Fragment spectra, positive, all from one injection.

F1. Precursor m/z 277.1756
84.0814 / 1.6
86.0606 / 1.7
100.0761 / 46.9 = C5H10NO+
101.0793 / 2.6
102.0917 / 2.8 = C5H12NO+
112.0759 / 13.8 = C6H10NO+
114.0916 / 5.2 = C6H12NO+
128.0706 / 2.2
130.0863 / 42.8 = C6H12NO2+
131.0898 / 3.0
159.0888 / 2.5
174.1124 / 66.4 = C8H16NO3+
175.1160 / 6.8
277.1756 / 100.0 = C12H25N2O5+ precursor
Ion C12H25N2O5+, likely [M+H]+ of C12H24N2O5; structure open. Likely class: Oxazinanes. Retention 19 s.
Chance of each structure for C12H24N2O5 [M+H]+: 0.15 [O-][N+]1(CCOCC[N+]2([O-])CCOCC2)CCOCC1 (in silico) | 0.04 4-[2-(2-morpholin-4-yloxyethoxy)ethoxy]morpholine, C(CON1CCOCC1)OCCON1CCOCC1 | 0.81 other

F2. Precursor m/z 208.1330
84.9611 / 11.2
89.0603 / 35.2
91.0557 / 12.3 = C7H7+
103.0757 / 48.4 = C5H11O2+
105.0714 / 16.8 = C8H9+
107.0506 / 9.9 = C7H7O+
107.0859 / 25.2 = C8H11+
133.0878 / 13.2
149.0598 / 100.0 = C9H9O2+ (loss of C3H9N)
150.0654 / 12.9
151.0404 / 9.5
184.9724 / 13.5
203.9417 / 13.0
208.1332 / 80.4 = C12H18NO2+ precursor
The ion is C12H18NO2+. Retention 20 s.

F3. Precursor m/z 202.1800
81.0704 / 1.4 = C6H9+
84.0813 / 1.2 = C5H10N+
85.0653 / 2.1 = C5H9O+
102.0917 / 41.9 = C5H12NO+
103.0948 / 2.6
114.0915 / 3.0
114.9564 / 2.6
123.1170 / 2.2 = C9H15+ (loss of C2H9NO2)
128.1436 / 1.0
132.9669 / 2.4
133.9647 / 1.4
146.1174 / 1.5 = C7H16NO2+ (loss of C4H8)
178.9602 / 2.2
202.1801 / 100.0 = C11H24NO2+ precursor
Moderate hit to 4-Hydroxy-1-(2-hydroxyethyl)-2,2,6,6-tetramethylpiperidine, CC1(C)CC(O)CC(C)(C)N1CCO; C11H23NO2 as [M+H]+. The formula is firmer than the structure. Retention 20 s.

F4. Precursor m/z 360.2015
81.0708 / 3.9
84.0819 / 2.4
102.0916 / 100.0 = C5H12NO+
103.0959 / 3.2
123.1184 / 21.8 = C9H15+
128.1089 / 2.9
155.0716 / 2.2
184.1744 / 2.1
260.0648 / 2.4
287.9965 / 2.3
360.2014 / 59.2 = C17H30NO7+ precursor
Ion C17H30NO7+, likely [M+H]+ of C17H29NO7; structure open. Retention 79 s.
Chance of each structure for C17H29NO7 [M+H]+: 0.13 CC1(C)CC(OC(=O)CC(CC(=O)O)C(=O)O)CC(C)(C)N1CCO (in silico) | 0.87 other

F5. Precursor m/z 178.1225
88.0228 / 2.0
91.0546 / 12.6 = C7H7+ (loss of C4H9NO)
119.0493 / 46.4 = C8H7O+ (loss of C3H9N)
120.0526 / 5.0
121.0664 / 1.9 = C8H9O+ (loss of C3H7N)
155.9746 / 6.2
172.9527 / 2.6
174.9848 / 9.4
178.1225 / 100.0 = C11H16NO+ precursor
The ion is C11H16NO+. Retention 91 s.

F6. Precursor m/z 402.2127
81.0711 / 7.3 = C6H9+
89.0612 / 4.0 = C4H9O2+
103.0763 / 3.6
123.1170 / 27.0 = C9H15+
145.0512 / 20.0 = C6H9O4+
160.1996 / 3.8
162.0778 / 4.1 = C6H12NO4+
163.1446 / 3.6
188.9967 / 3.8
202.1074 / 100.0 = C9H16NO4+
203.1120 / 11.0
380.1188 / 3.5
402.2122 / 48.3 = C19H32NO8+ precursor
Ion C19H32NO8+, likely [M+H]+ of C19H31NO8; structure open. Retention 104 s.
Chance of each structure for C19H31NO8 [M+H]+: 0.22 CC1(C)CC(OC(=O)CCC(=O)O)CC(C)(C)N1CCOC(=O)CCC(=O)O (in silico) | 0.78 other

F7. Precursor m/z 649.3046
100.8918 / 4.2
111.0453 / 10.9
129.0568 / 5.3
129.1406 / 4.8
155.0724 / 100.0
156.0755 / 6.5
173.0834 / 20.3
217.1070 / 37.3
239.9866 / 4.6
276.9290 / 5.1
Unassigned. Retention 110 s.

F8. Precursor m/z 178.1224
88.0228 / 2.1
91.0546 / 13.6 = C7H7+ (loss of C4H9NO)
119.0493 / 49.5 = C8H7O+ (loss of C3H9N)
120.0527 / 4.7
121.0663 / 2.1 = C8H9O+ (loss of C3H7N)
155.9747 / 5.8
172.9548 / 2.0
174.9849 / 8.8
178.1225 / 100.0 = C11H16NO+ precursor
The ion is C11H16NO+. Retention 114 s.

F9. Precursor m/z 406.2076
80.0956 / 5.5
111.0451 / 8.8 = C6H7O2+
155.0704 / 100.0 = C8H11O3+
173.0834 / 41.0 = C11H11NO+•
217.1101 / 25.6 = C13H15NO2+•
261.1346 / 8.2 = C12H21O6+
308.9864 / 7.2
318.8662 / 6.5
389.1788 / 99.2
390.1895 / 23.5 = C18H30O9+•
The ion is C18H32NO9+. Likely class: Carboxylic acids and derivatives. Retention 128 s.

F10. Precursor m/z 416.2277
81.0704 / 9.3 = C6H9+
84.0821 / 6.6 = C5H10N+
99.0457 / 7.1 = C5H7O2+
102.0917 / 9.9 = C5H12NO+
115.0391 / 10.4 = C5H7O3+
123.1169 / 42.1 = C9H15+
145.0495 / 16.0 = C6H9O4+
155.0723 / 6.9
159.0650 / 26.9 = C7H11O4+
202.1072 / 69.5 = C9H16NO4+
203.1110 / 9.9
216.1229 / 100.0 = C10H18NO4+
217.1294 / 12.7
416.2275 / 67.9 = C20H34NO8+ precursor
Ion C20H34NO8+, likely [M+H]+ of C20H33NO8; structure open. Retention 137 s.

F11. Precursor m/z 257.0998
81.0705 / 22.8 = C6H9+
84.9609 / 5.4
87.0454 / 12.2 = C4H7O2+
95.0869 / 3.6 = C7H11+
102.0926 / 8.8
114.0931 / 3.5
123.1170 / 74.4
140.0700 / 58.7
155.0724 / 23.2
193.1415 / 3.5
197.8929 / 3.5
202.1078 / 3.1
234.9552 / 13.5
257.0994 / 100.0 = C10H18NaO6+ precursor
Ion C10H18NaO6+, likely [M+Na]+ of C10H18O6; structure open. This ion alone may not settle the call. Retention 138 s.

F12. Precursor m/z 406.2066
75.0796 / 4.9 = C4H11O+
111.0457 / 8.9 = C6H7O2+
112.9911 / 5.4
129.0920 / 9.1 = C7H13O2+
155.0701 / 100.0 = C8H11O3+
156.0750 / 11.6
173.0816 / 40.7 = C8H13O4+
217.1104 / 27.9 = C13H15NO2+•
261.1363 / 5.8 = C12H21O6+
272.9745 / 6.1
376.1436 / 6.5
389.1807 / 91.1 = C18H29O9+ (loss of NH3)
390.1900 / 23.8 = C18H30O9+•
The ion is C18H32NO9+. Likely class: Carboxylic acids and derivatives. Retention 159 s.

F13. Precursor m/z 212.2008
81.0709 / 1.3
83.0869 / 11.8 = C6H11+
88.0761 / 5.4 = C4H10NO+
99.0807 / 6.0 = C6H11O+
112.1123 / 46.1 = C7H14N+
113.1171 / 3.8
130.1227 / 48.8 = C7H16NO+ (loss of C6H10)
131.1280 / 3.8
155.0719 / 1.0
203.9404 / 1.0
212.2007 / 100.0 = C13H26NO+ precursor
Ion C13H26NO+, likely [M+H]+ of C13H25NO; structure open. Retention 170 s.
Chance of each structure for C13H25NO [M+H]+: 0.09 N-cyclohexyl-N-methylcyclohexanamine oxide, C[N+]([O-])(C1CCCCC1)C1CCCCC1 (in silico) | 0.07 2-[cyclohexyl(methyl)amino]cyclohexan-1-ol, CN(C1CCCCC1)C1CCCCC1O | 0.84 other

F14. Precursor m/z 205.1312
84.9608 / 1.7
113.9647 / 1.9
131.9754 / 2.3
145.0660 / 1.5
147.0820 / 4.6
178.1201 / 69.7 = C9H17NNaO+ (loss of HCN)
179.1256 / 6.5
196.1326 / 1.5
205.1309 / 100.0 = C10H18N2NaO+ precursor
The ion is C10H18N2NaO+. Retention 178 s.

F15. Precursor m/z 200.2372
85.1017 / 2.2 = C6H13+
116.1435 / 16.9 = C7H18N+ (loss of C6H12)
117.1469 / 1.5
200.2371 / 100.0 = C13H30N+ precursor
The ion is C13H30N+. Likely class: Organonitrogen compounds. Retention 227 s.

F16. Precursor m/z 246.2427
88.0762 / 7.3
95.0867 / 0.6 = C7H11+
100.0763 / 0.8
102.0918 / 2.0
106.0866 / 5.5
114.0916 / 10.4
115.0950 / 3.7
118.0876 / 0.6
124.0870 / 7.4
128.1445 / 0.5
158.1197 / 1.3
228.2320 / 5.8 = C14H30NO+ (loss of H2O)
229.2370 / 0.6
246.2425 / 100.0 = C14H32NO2+ precursor
The ion is C14H32NO2+. Retention 236 s.

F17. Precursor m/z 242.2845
100.1136 / 1.0 = C6H14N+
128.1451 / 0.9 = C8H18N+
130.1604 / 0.9 = C8H20N+
142.1590 / 11.3 = C9H20N+
143.1644 / 1.2
180.1768 / 0.9
184.2058 / 2.6 = C12H26N+ (loss of C4H10)
186.2216 / 5.9 = C12H28N+ (loss of C4H8)
187.2276 / 0.8
198.2214 / 4.5 = C13H28N+ (loss of C3H8)
200.2371 / 4.1 = C13H30N+ (loss of C3H6)
201.2433 / 1.5
226.1834 / 2.4
242.2839 / 100.0 = C16H36N+ precursor
The ion is C16H36N+. Likely class: Organonitrogen compounds. Retention 249 s.

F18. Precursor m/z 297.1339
89.0612 / 5.9 = C4H9O2+
103.0769 / 8.5 = C5H11O2+
105.0709 / 2.1
107.0870 / 4.0
111.0450 / 2.1
123.0837 / 2.2
123.0933 / 10.5
133.0648 / 100.0 = C9H9O+
133.0877 / 3.2
134.0699 / 11.8
232.9316 / 3.7
250.9409 / 3.1
Ion C15H21O6+, likely [M+H]+ of C15H20O6; structure open. Retention 265 s.

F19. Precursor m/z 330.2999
81.0714 / 2.6 = C6H9+
99.0810 / 16.9 = C6H11O+
105.0843 / 1.8
132.8560 / 1.8
155.0819 / 1.8
186.2229 / 4.3 = C12H28N+
250.9972 / 1.9
251.2889 / 2.3
284.2982 / 2.7 = C18H38NO+ (loss of CH2O2)
330.3000 / 100.0 = C19H40NO3+ precursor
The ion is C19H40NO3+. Retention 265 s.

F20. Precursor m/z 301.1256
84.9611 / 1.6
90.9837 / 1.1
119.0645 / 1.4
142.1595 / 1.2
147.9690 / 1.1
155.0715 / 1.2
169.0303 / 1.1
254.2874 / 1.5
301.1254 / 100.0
Not annotated. Retention 268 s.

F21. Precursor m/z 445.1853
83.0503 / 7.9 = C5H7O+
111.0457 / 9.3 = C6H7O2+
119.0857 / 68.0 = C9H11+
121.0788 / 2.4
129.0556 / 4.3 = C6H9O3+
133.0648 / 100.0 = C9H9O+
134.0695 / 4.0
147.0439 / 18.5 = C9H7O2+
148.0490 / 2.4
149.0618 / 13.0
151.0769 / 5.0 = C9H11O2+
155.0713 / 6.9 = C8H11O3+
279.1307 / 2.3
361.3438 / 2.3
The ion is C24H29O8+. Retention 268 s.

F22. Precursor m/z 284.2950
83.0862 / 2.8 = C6H11+
89.0606 / 1.1
99.0809 / 36.6 = C6H11O+
100.0852 / 2.1
133.0647 / 4.9
186.2216 / 14.0 = C12H28N+ (loss of C6H10O)
187.2276 / 0.8
225.0462 / 0.7
284.2946 / 100.0 = C18H38NO+ precursor
Ion C18H38NO+, likely [M+H]+ of C18H37NO; structure open. Retention 273 s.

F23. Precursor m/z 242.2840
83.0866 / 0.6 = C6H11+
85.1024 / 0.6 = C6H13+
111.0818 / 1.2
128.1448 / 1.2 = C8H18N+
142.1591 / 1.9 = C9H20N+
155.0718 / 0.6
158.1901 / 6.5 = C10H24N+ (loss of C6H12)
163.1492 / 0.6
181.1612 / 1.9
184.2078 / 0.6 = C12H26N+ (loss of C4H10)
186.2217 / 6.2 = C12H28N+ (loss of C4H8)
198.2215 / 8.1 = C13H28N+ (loss of C3H8)
200.2400 / 1.4
242.2839 / 100.0 = C16H36N+ precursor
The ion is C16H36N+. Likely class: Organonitrogen compounds. Retention 282 s.

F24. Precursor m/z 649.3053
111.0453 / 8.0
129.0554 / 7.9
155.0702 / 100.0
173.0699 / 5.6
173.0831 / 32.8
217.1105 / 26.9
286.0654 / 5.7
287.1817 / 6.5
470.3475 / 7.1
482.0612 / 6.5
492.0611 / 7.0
No confident match or formula. Retention 285 s.

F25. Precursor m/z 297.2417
81.0704 / 61.8 = C6H9+
85.1017 / 22.5 = C6H13+
93.0713 / 25.4 = C7H9+
95.0859 / 58.3 = C7H11+
109.1014 / 45.9 = C8H13+
113.0963 / 28.1 = C7H13O+
121.1013 / 35.1 = C9H13+
123.0918 / 39.9
123.1170 / 24.5 = C9H15+
127.1117 / 22.8 = C8H15O+
133.0648 / 48.3 = C9H9O+
135.1184 / 28.9 = C10H15+
139.1118 / 26.3 = C9H15O+
279.2313 / 100.0 = C18H31O2+ (loss of H2O)
The ion is C18H33O3+. Retention 290 s.

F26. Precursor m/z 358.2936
81.0708 / 5.7 = C6H9+
89.0610 / 8.3
103.0765 / 4.5 = C5H11O2+
128.1450 / 14.8 = C8H18N+
133.0870 / 3.2
147.1027 / 3.3 = C7H15O3+
182.1926 / 4.0 = C12H24N+
198.2215 / 18.9 = C13H28N+
228.1987 / 2.7
266.2865 / 6.9 = C18H36N+ (loss of C2H4O4)
268.3035 / 7.9
312.2888 / 22.1 = C19H38NO2+ (loss of CH2O2)
313.2976 / 4.3
358.2947 / 100.0 = C20H40NO4+ precursor
The ion is C20H40NO4+. Retention 292 s.

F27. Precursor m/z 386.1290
92.0507 / 3.5 = C6H6N+
103.0764 / 2.8
108.0456 / 3.7 = C6H6NO+
156.0121 / 5.7 = C6H6NO2S+
229.0879 / 4.1
229.1082 / 57.9 = C12H13N4O+
230.1152 / 31.7 = C15H18S+•
231.1248 / 28.5 = C12H15N4O+
232.1294 / 3.2
232.9303 / 3.9
250.9420 / 3.2
293.0735 / 4.6 = C12H13N4O3S+ (loss of C6H7N)
320.1552 / 2.8
386.1277 / 100.0 = C18H20N5O3S+ precursor
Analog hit: Sulfapyrazole | Cc1cc(NS(=O)(=O)c2ccc(N)cc2)n(-c2ccccc2)n1 | [M+H]+ | delta +57.0215 | +C2H3NO. That gives C18H19N5O3S ([M+H]+). The scaffold is a hypothesis. Retention 297 s.

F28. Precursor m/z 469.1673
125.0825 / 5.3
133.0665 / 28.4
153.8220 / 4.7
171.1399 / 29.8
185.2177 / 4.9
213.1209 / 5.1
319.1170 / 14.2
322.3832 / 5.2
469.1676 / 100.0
No confident match or formula. Retention 300 s.

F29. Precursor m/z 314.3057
103.0766 / 1.7
128.1445 / 1.6
133.0648 / 2.3
139.0883 / 2.2
184.2085 / 2.9
186.2244 / 1.4
198.2243 / 2.6
268.2589 / 1.2
268.2996 / 43.6 = C18H38N+ (loss of CH2O2)
269.3030 / 10.1
314.3051 / 100.0 = C19H40NO2+ precursor
Ion C19H40NO2+, likely [M+H]+ of C19H39NO2; structure open. Retention 301 s.

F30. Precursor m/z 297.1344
87.0454 / 3.3
89.0612 / 4.0 = C4H9O2+
103.0768 / 4.0 = C5H11O2+
107.0867 / 2.2
123.0932 / 6.2
133.0648 / 100.0 = C9H9O+
134.0682 / 11.6
232.9315 / 3.3
250.9418 / 3.2
297.1382 / 4.0 = C15H21O6+ precursor
Ion C15H21O6+, likely [M+H]+ of C15H20O6; structure open. Retention 312 s.

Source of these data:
Organism: Homo sapiens
Mass spectrometer: Q Exactive
Study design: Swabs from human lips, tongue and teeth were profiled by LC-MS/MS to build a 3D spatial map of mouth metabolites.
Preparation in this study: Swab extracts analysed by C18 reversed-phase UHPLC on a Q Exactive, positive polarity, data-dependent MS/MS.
Method: C18 RP-UHPLC, Q Exactive, positive mode
Material: mouth swab
Data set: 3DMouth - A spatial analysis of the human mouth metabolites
